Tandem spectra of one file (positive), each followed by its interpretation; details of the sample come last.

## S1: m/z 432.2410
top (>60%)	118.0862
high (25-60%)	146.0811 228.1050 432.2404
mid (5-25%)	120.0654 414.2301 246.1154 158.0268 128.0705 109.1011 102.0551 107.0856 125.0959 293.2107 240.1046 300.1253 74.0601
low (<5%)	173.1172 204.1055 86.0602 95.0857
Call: Formula only (level 4): C21H37NO6S, [M+H]+. Eluted at 4.0 min.
Peak formulas, by exact mass: 74.0601 C3H8NO+; 86.0602 C4H8NO+; 95.0857 C7H11+; 102.0551 C4H8NO2+; 107.0856 C8H11+; 109.1011 C8H13+; 118.0862 C5H12NO2+; 120.0654 C4H10NO3+; 125.0959 C8H13O+; 128.0705 C6H10NO2+; 146.0811 C6H12NO3+; 158.0268 C6H8NO2S+; 173.1172 C9H17O3+; 204.1055 C9H18NO2S+; 228.1050 C11H18NO2S+; 240.1046 C12H18NO2S+ (loss of C9H20O4); 246.1154 C11H20NO3S+ (loss of C10H18O3); 293.2107 C18H29O3+ (loss of C3H9NO3S); 300.1253 C14H22NO4S+ (loss of C7H16O2); 414.2301 C21H36NO5S+ (loss of H2O); 432.2404 precursor

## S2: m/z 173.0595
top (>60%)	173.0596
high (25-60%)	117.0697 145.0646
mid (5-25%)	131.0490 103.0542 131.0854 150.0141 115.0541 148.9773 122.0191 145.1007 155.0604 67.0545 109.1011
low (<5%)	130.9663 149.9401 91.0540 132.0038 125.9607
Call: The ion is C11H9O2+. Eluted at 4.1 min.
Peak formulas, by exact mass: 91.0540 C7H7+ (loss of C4H2O2); 103.0542 C8H7+ (loss of C3H2O2); 115.0541 C9H7+ (loss of C2H2O2); 117.0697 C9H9+ (loss of C2O2); 131.0490 C9H7O+ (loss of C2H2O); 145.0646 C10H9O+ (loss of CO); 173.0596 precursor

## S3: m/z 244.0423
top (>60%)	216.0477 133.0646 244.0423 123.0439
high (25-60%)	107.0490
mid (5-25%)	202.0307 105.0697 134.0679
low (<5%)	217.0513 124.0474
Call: Ion formula probably C13H10NO2S+. Eluted at 4.2 min.
Peak formulas, by exact mass: 107.0490 C7H7O+ (loss of C6H3NOS); 123.0439 C7H7O2+ (loss of C6H3NS); 216.0477 C12H10NOS+ (loss of CO); 244.0423 precursor

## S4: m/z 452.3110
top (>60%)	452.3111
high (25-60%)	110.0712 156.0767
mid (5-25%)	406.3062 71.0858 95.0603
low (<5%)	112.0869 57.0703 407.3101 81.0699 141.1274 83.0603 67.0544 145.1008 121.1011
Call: C24H42N3O5+; most likely C24H41N3O5 as [M+H]+. No structure assigned. Eluted at 4.3 min.
Peak formulas, by exact mass: 57.0703 C4H9+; 67.0544 C5H7+; 71.0858 C5H11+; 81.0699 C6H9+; 83.0603 C4H7N2+; 95.0603 C5H7N2+; 110.0712 C5H8N3+; 112.0869 C5H10N3+; 121.1011 C9H13+; 141.1274 C9H17O+; 145.1008 C11H13+; 156.0767 C6H10N3O2+; 406.3062 C23H40N3O3+ (loss of CH2O2); 452.3111 precursor
Possible structures for C24H41N3O5 [M+H]+ (probability): O=C(O)CCCCCCCCCCCCCCCCC(=O)NC(Cc1cnc[nH]1)C(=O)O (in silico) 12%; O=C(CCCCCCCC1OC1CCCCCCCCO)NC(Cc1cnc[nH]1)C(=O)O (in silico) 4%; other 84%

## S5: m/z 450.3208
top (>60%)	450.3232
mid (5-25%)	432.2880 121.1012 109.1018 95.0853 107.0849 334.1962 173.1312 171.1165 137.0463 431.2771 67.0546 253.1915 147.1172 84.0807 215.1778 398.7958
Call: The ion is C26H44NO5+. Eluted at 4.5 min.
Peak formulas, by exact mass: 67.0546 C5H7+; 84.0807 C5H10N+; 95.0853 C7H11+; 107.0849 C8H11+; 109.1018 C8H13+; 121.1012 C9H13+; 137.0463 C7H7NO2+•; 147.1172 C11H15+; 171.1165 C13H15+; 432.2880 C26H40O5+•; 450.3232 precursor

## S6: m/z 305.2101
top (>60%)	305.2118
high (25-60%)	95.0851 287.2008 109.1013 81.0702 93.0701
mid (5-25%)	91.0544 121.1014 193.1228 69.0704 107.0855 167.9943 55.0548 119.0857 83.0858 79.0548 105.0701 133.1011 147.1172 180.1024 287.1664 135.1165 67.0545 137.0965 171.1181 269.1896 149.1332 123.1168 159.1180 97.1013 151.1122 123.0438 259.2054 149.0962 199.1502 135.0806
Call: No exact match. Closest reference: FA 18:4 ([M+H]+ 277.2162), shifted by +27.9949 (+CO). Likely C19H28O3, observed as [M+H]+. The link is tentative. Eluted at 4.5 min.
Peak formulas, by exact mass: 55.0548 C4H7+; 67.0545 C5H7+; 69.0704 C5H9+; 79.0548 C6H7+; 81.0702 C6H9+; 83.0858 C6H11+; 91.0544 C7H7+; 93.0701 C7H9+; 95.0851 C7H11+; 97.1013 C7H13+; 105.0701 C8H9+; 107.0855 C8H11+ (loss of C11H18O3); 109.1013 C8H13+ (loss of C11H16O3); 119.0857 C9H11+ (loss of C10H18O3); 121.1014 C9H13+ (loss of C10H16O3); 123.0438 C7H7O2+ (loss of C12H22O); 123.1168 C9H15+ (loss of C10H14O3); 133.1011 C10H13+ (loss of C9H16O3); 135.0806 C9H11O+ (loss of C10H18O2); 135.1165 C10H15+ (loss of C9H14O3); 137.0965 C9H13O+ (loss of C10H16O2); 147.1172 C11H15+ (loss of C8H14O3); 149.0962 C10H13O+ (loss of C9H16O2); 149.1332 C11H17+ (loss of C8H12O3); 151.1122 C10H15O+ (loss of C9H14O2); 193.1228 C12H17O2+ (loss of C7H12O); 259.2054 C18H27O+ (loss of CH2O2); 287.2008 C19H27O2+ (loss of H2O); 305.2118 precursor

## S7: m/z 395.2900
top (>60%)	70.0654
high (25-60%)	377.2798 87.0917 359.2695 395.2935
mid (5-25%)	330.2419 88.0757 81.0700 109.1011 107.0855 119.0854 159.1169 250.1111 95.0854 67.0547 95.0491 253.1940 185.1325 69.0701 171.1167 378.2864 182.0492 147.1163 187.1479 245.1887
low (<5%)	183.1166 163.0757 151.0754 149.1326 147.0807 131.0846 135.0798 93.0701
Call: C22H39N2O4+; most likely C22H38N2O4 as [M+H]+. No structure assigned. Eluted at 4.5 min.
Peak formulas, by exact mass: 67.0547 C5H7+; 69.0701 C5H9+; 70.0654 C4H8N+; 81.0700 C6H9+; 87.0917 C4H11N2+; 88.0757 C4H10NO+; 93.0701 C7H9+; 95.0491 C6H7O+; 95.0854 C7H11+; 107.0855 C8H11+; 109.1011 C8H13+; 119.0854 C9H11+; 131.0846 C10H11+; 135.0798 C9H11O+; 147.0807 C10H11O+; 147.1163 C11H15+; 149.1326 C11H17+; 151.0754 C9H11O2+; 159.1169 C12H15+; 163.0757 C10H11O2+; 171.1167 C13H15+; 183.1166 C14H15+; 185.1325 C14H17+; 187.1479 C14H19+; 253.1940 C19H25+ (loss of C3H14N2O4); 330.2419 C21H32NO2+ (loss of CH7NO2); 359.2695 C22H35N2O2+ (loss of 2 H2O); 377.2798 C22H37N2O3+ (loss of H2O); 395.2935 precursor

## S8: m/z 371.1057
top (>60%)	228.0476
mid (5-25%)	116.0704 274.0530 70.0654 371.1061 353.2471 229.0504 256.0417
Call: The ion is C19H19N2O4S+. Eluted at 4.5 min.
Peak formulas, by exact mass: 70.0654 C4H8N+; 116.0704 C5H10NO2+; 228.0476 C13H10NOS+ (loss of C6H9NO3); 256.0417 C14H10NO2S+ (loss of C5H9NO2); 274.0530 C14H12NO3S+ (loss of C5H7NO); 371.1061 precursor

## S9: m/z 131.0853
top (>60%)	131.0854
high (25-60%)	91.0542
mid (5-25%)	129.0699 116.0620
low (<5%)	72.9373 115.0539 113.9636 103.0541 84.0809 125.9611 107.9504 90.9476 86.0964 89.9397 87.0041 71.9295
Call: The ion is C10H11+. Eluted at 4.5 min.
Peak formulas, by exact mass: 91.0542 C7H7+ (loss of C3H4); 103.0541 C8H7+ (loss of C2H4); 115.0539 C9H7+ (loss of CH4); 116.0620 C9H8+•; 131.0854 precursor

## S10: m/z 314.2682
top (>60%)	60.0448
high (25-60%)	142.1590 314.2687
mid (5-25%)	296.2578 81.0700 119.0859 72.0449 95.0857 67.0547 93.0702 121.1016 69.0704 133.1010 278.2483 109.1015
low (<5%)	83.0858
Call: The ion is C18H36NO3+. Eluted at 4.6 min.
Peak formulas, by exact mass: 60.0448 C2H6NO+; 67.0547 C5H7+; 69.0704 C5H9+; 72.0449 C3H6NO+; 81.0700 C6H9+; 83.0858 C6H11+; 93.0702 C7H9+; 95.0857 C7H11+; 109.1015 C8H13+; 119.0859 C9H11+ (loss of C9H25NO3); 121.1016 C9H13+ (loss of C9H23NO3); 133.1010 C10H13+ (loss of C8H23NO3); 142.1590 C9H20N+ (loss of C9H16O3); 278.2483 C18H32NO+ (loss of 2 H2O); 296.2578 C18H34NO2+ (loss of H2O); 314.2687 precursor

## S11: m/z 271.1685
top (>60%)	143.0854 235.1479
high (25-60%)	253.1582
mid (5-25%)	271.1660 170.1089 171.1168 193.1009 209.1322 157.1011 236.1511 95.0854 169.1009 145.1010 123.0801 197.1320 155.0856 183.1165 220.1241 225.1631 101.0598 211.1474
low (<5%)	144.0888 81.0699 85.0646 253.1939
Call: The ion is C18H23O2+. Eluted at 4.6 min.
Peak formulas, by exact mass: 81.0699 C6H9+ (loss of C12H14O2); 85.0646 C5H9O+ (loss of C13H14O); 95.0854 C7H11+ (loss of C11H12O2); 101.0598 C5H9O2+ (loss of C13H14); 123.0801 C8H11O+ (loss of C10H12O); 143.0854 C11H11+ (loss of C7H12O2); 145.1010 C11H13+ (loss of C7H10O2); 155.0856 C12H11+ (loss of C6H12O2); 157.1011 C12H13+ (loss of C6H10O2); 169.1009 C13H13+ (loss of C5H10O2); 170.1089 C13H14+•; 171.1168 C13H15+ (loss of C5H8O2); 183.1165 C14H15+ (loss of C4H8O2); 193.1009 C15H13+ (loss of C3H10O2); 197.1320 C15H17+ (loss of C3H6O2); 209.1322 C16H17+ (loss of C2H6O2); 211.1474 C16H19+ (loss of C2H4O2); 225.1631 C17H21+ (loss of CH2O2); 235.1479 C18H19+ (loss of 2 H2O); 253.1582 C18H21O+ (loss of H2O); 271.1660 precursor

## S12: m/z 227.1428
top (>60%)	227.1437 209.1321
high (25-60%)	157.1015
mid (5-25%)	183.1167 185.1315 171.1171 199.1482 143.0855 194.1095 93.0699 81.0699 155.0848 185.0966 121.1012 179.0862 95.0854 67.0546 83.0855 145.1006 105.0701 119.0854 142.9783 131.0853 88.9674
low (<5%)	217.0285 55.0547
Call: The ion is C16H19O+. Eluted at 4.6 min.
Peak formulas, by exact mass: 55.0547 C4H7+ (loss of C12H12O); 67.0546 C5H7+ (loss of C11H12O); 81.0699 C6H9+ (loss of C10H10O); 83.0855 C6H11+ (loss of C10H8O); 93.0699 C7H9+ (loss of C9H10O); 95.0854 C7H11+ (loss of C9H8O); 105.0701 C8H9+ (loss of C8H10O); 119.0854 C9H11+ (loss of C7H8O); 121.1012 C9H13+ (loss of C7H6O); 131.0853 C10H11+ (loss of C6H8O); 143.0855 C11H11+ (loss of C5H8O); 145.1006 C11H13+ (loss of C5H6O); 155.0848 C12H11+ (loss of C4H8O); 157.1015 C12H13+ (loss of C4H6O); 171.1171 C13H15+ (loss of C3H4O); 179.0862 C14H11+ (loss of C2H8O); 183.1167 C14H15+ (loss of C2H4O); 185.0966 C13H13O+ (loss of C3H6); 185.1315 C14H17+ (loss of C2H2O); 194.1095 C15H14+•; 199.1482 C15H19+ (loss of CO); 209.1321 C16H17+ (loss of H2O); 227.1437 precursor

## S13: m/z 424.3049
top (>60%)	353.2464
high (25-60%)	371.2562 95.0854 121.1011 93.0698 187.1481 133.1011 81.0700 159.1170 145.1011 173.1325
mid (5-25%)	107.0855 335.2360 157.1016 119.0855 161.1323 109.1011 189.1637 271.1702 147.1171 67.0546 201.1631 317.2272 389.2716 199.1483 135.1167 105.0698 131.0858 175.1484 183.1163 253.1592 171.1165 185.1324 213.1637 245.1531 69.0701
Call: The ion is C24H42NO5+. Eluted at 4.6 min.
Peak formulas, by exact mass: 67.0546 C5H7+; 69.0701 C5H9+; 81.0700 C6H9+; 93.0698 C7H9+; 95.0854 C7H11+; 105.0698 C8H9+; 107.0855 C8H11+; 109.1011 C8H13+; 119.0855 C9H11+; 121.1011 C9H13+; 131.0858 C10H11+; 133.1011 C10H13+; 135.1167 C10H15+; 145.1011 C11H13+; 147.1171 C11H15+; 157.1016 C12H13+; 159.1170 C12H15+; 161.1323 C12H17+; 171.1165 C13H15+; 173.1325 C13H17+; 175.1484 C13H19+; 183.1163 C14H15+; 185.1324 C14H17+; 187.1481 C14H19+; 189.1637 C14H21+; 199.1483 C15H19+; 201.1631 C15H21+; 213.1637 C16H21+; 335.2360 C24H31O+ (loss of H11NO4); 353.2464 C24H33O2+ (loss of H9NO3); 371.2562 C24H35O3+ (loss of 2 H2O + NH3)

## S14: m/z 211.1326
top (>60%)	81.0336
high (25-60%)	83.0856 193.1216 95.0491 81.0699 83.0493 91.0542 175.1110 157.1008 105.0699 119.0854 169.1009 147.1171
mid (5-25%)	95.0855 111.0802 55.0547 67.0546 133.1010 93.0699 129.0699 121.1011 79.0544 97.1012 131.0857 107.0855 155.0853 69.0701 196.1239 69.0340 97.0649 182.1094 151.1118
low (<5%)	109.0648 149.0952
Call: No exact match. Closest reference: Dodecanedioic acid, O=C(O)CCCCCCCCCCC(=O)O ([M+H-H2O]+ 213.1485), shifted by -2.0157 (-H2). Ion formula C12H19O3+. The formula is firmer than the structure. Eluted at 4.7 min.
Peak formulas, by exact mass: 55.0547 C4H7+ (loss of C8H12O3); 67.0546 C5H7+ (loss of C7H12O3); 69.0340 C4H5O+ (loss of C8H14O2); 69.0701 C5H9+ (loss of C7H10O3); 79.0544 C6H7+ (loss of C6H12O3); 81.0336 C5H5O+ (loss of C7H14O2); 81.0699 C6H9+ (loss of C6H10O3); 83.0493 C5H7O+ (loss of C7H12O2); 83.0856 C6H11+ (loss of C6H8O3); 91.0542 C7H7+ (loss of C5H12O3); 93.0699 C7H9+ (loss of C5H10O3); 95.0491 C6H7O+ (loss of C6H12O2); 95.0855 C7H11+ (loss of C5H8O3); 97.0649 C6H9O+ (loss of C6H10O2); 97.1012 C7H13+ (loss of C5H6O3); 105.0699 C8H9+ (loss of C4H10O3); 107.0855 C8H11+ (loss of C4H8O3); 109.0648 C7H9O+ (loss of C5H10O2); 111.0802 C7H11O+ (loss of C5H8O2); 119.0854 C9H11+ (loss of C3H8O3); 121.1011 C9H13+ (loss of C3H6O3); 129.0699 C10H9+ (loss of C2H10O3); 131.0857 C10H11+ (loss of C2H8O3); 133.1010 C10H13+ (loss of C2H6O3); 147.1171 C11H15+ (loss of CH2O2 + H2O); 149.0952 C10H13O+ (loss of C2H6O2); 157.1008 C12H13+ (loss of 3 H2O)

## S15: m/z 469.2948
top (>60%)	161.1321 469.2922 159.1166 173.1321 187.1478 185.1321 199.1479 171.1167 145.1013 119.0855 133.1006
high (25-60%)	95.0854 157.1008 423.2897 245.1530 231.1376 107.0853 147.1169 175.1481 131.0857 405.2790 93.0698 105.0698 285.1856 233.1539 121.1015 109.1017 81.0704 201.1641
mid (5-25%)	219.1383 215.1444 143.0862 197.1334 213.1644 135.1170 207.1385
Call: The ion is C29H41O5+. Eluted at 4.8 min.
Peak formulas, by exact mass: 81.0704 C6H9+; 93.0698 C7H9+; 95.0854 C7H11+; 105.0698 C8H9+; 107.0853 C8H11+; 109.1017 C8H13+; 119.0855 C9H11+; 121.1015 C9H13+; 131.0857 C10H11+; 133.1006 C10H13+; 135.1170 C10H15+; 143.0862 C11H11+; 145.1013 C11H13+; 147.1169 C11H15+; 157.1008 C12H13+; 159.1166 C12H15+; 161.1321 C12H17+; 171.1167 C13H15+; 173.1321 C13H17+; 175.1481 C13H19+; 185.1321 C14H17+; 187.1478 C14H19+; 199.1479 C15H19+; 201.1641 C15H21+; 207.1385 C13H19O2+; 213.1644 C16H21+; 219.1383 C14H19O2+; 231.1376 C15H19O2+; 233.1539 C15H21O2+; 245.1530 C16H21O2+; 285.1856 C19H25O2+ (loss of C10H16O3); 405.2790 C28H37O2+ (loss of CH2O2 + H2O); 423.2897 C28H39O3+ (loss of CH2O2); 469.2922 precursor

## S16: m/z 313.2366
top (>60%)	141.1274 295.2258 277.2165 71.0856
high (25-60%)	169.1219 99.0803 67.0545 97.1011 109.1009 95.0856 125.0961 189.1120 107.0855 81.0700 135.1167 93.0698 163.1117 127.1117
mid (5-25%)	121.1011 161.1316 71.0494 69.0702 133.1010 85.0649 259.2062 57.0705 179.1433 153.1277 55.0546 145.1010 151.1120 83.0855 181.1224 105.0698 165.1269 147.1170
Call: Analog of FA 18:2;O; mass difference +15.9949, +O. That gives C18H32O4 ([M+H]+). The scaffold is a hypothesis. Eluted at 4.8 min.
Peak formulas, by exact mass: 55.0546 C4H7+; 57.0705 C4H9+; 67.0545 C5H7+; 69.0702 C5H9+; 71.0494 C4H7O+; 71.0856 C5H11+; 81.0700 C6H9+; 83.0855 C6H11+; 85.0649 C5H9O+; 93.0698 C7H9+; 95.0856 C7H11+; 97.1011 C7H13+; 99.0803 C6H11O+; 105.0698 C8H9+; 107.0855 C8H11+; 109.1009 C8H13+; 121.1011 C9H13+ (loss of C9H20O4); 125.0961 C8H13O+ (loss of C10H20O3); 127.1117 C8H15O+ (loss of C10H18O3); 133.1010 C10H13+ (loss of C8H20O4); 135.1167 C10H15+ (loss of C8H18O4); 145.1010 C11H13+ (loss of C7H20O4); 147.1170 C11H15+ (loss of C7H18O4); 151.1120 C10H15O+ (loss of C8H18O3); 153.1277 C10H17O+ (loss of C8H16O3); 161.1316 C12H17+ (loss of C6H16O4); 163.1117 C11H15O+ (loss of C7H18O3); 165.1269 C11H17O+ (loss of C7H16O3); 169.1219 C10H17O2+ (loss of C8H16O2); 179.1433 C12H19O+ (loss of C6H14O3); 189.1120 C9H17O4+ (loss of C9H16); 259.2062 C18H27O+ (loss of 3 H2O); 277.2165 C18H29O2+ (loss of 2 H2O); 295.2258 C18H31O3+ (loss of H2O)

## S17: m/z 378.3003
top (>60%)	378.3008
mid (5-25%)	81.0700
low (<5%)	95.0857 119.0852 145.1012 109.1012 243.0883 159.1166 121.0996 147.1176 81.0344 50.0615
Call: The ion is C23H40NO3+. Eluted at 4.8 min.
Peak formulas, by exact mass: 81.0344 C5H5O+; 81.0700 C6H9+; 95.0857 C7H11+; 109.1012 C8H13+; 119.0852 C9H11+; 145.1012 C11H13+; 147.1176 C11H15+; 159.1166 C12H15+; 378.3008 precursor

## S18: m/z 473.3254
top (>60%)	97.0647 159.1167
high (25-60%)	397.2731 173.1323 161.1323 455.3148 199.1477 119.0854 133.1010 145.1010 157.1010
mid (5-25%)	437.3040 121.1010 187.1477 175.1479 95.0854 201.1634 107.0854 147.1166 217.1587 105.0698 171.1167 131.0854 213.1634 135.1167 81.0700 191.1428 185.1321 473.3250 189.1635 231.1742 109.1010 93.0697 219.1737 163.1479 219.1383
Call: Level 3: related to the [M+H-H2O]+ ion of Asiatic Acid, CC1CCC2(C(=O)O)CCC3(C)C(=CCC4C5(C)CC(O)C(O)C(C)(CO)C5CCC43C)C2C1C, with +O -CH2 (+1.9793 Da). That gives C29H45O5+. The scaffold is a hypothesis. Eluted at 4.8 min.
Peak formulas, by exact mass: 81.0700 C6H9+; 93.0697 C7H9+; 95.0854 C7H11+; 97.0647 C6H9O+; 105.0698 C8H9+; 107.0854 C8H11+; 109.1010 C8H13+; 119.0854 C9H11+; 121.1010 C9H13+; 131.0854 C10H11+; 133.1010 C10H13+; 135.1167 C10H15+; 145.1010 C11H13+; 147.1166 C11H15+; 157.1010 C12H13+; 159.1167 C12H15+; 161.1323 C12H17+; 163.1479 C12H19+; 171.1167 C13H15+; 173.1323 C13H17+; 175.1479 C13H19+; 187.1477 C14H19+; 189.1635 C14H21+; 191.1428 C13H19O+; 199.1477 C15H19+; 201.1634 C15H21+; 213.1634 C16H21+; 217.1587 C15H21O+; 219.1737 C15H23O+; 437.3040 C29H41O3+ (loss of 2 H2O); 455.3148 C29H43O4+ (loss of H2O); 473.3250 precursor

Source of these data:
Organism or sample type: Mus musculus
Instrument: Q Exactive
Preparation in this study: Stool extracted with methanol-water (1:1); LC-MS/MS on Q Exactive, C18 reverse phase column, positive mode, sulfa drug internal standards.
Run details: time: necropsy; material: stool; strain: C57BL/6N; latitude and longitude as deposited: 42.06 N, 87.67 W; method: C18 reverse phase, positive mode, Q Exactive; sleep: ad libitum; treatment: BBS (control); extract: methanol-water (1:1)
Data set: ONR Primary - Stool
Keywords: sleep, GNPS, ONR, Stool, Metabolomics
Accession: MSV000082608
